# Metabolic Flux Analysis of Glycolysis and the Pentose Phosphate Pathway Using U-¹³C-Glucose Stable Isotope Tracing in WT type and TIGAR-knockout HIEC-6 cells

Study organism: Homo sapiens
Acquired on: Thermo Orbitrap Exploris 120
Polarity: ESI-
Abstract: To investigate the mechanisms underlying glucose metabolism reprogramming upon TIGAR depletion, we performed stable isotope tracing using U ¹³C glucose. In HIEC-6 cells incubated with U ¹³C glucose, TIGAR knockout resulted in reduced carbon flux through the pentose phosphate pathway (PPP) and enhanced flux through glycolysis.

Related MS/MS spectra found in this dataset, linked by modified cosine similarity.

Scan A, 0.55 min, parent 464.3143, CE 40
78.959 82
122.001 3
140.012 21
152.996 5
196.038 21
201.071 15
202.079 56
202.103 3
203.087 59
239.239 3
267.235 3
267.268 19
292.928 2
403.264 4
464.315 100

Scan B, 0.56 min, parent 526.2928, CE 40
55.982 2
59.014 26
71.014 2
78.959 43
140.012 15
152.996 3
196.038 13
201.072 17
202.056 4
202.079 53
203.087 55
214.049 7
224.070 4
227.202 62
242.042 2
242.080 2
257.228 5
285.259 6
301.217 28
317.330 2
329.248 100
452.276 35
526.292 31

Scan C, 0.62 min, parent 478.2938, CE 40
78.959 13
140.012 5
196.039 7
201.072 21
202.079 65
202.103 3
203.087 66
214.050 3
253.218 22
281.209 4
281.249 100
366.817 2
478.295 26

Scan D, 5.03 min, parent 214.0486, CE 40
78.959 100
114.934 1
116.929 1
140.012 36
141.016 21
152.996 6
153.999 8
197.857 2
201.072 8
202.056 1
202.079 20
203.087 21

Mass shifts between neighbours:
C - A: 13.979 (+O -H2)
B - C: 47.999 (+C4)
A - D: 250.266 (+C18H34)

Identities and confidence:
C: Fragments are those of a lysophosphatidylethanolamine. Mass fits LPE 18:1, C23H46NO7P, as [M-H]-.
A: The ion is C23H47NO6P-. Likely class: Glycerophospholipids.
B: lysophosphatidylethanolamine; LPE 22:5; C27H46NO7P; [M-H]-. The chain is known only by its carbons and double bonds.
D: The ion is C5H13NO6P-.
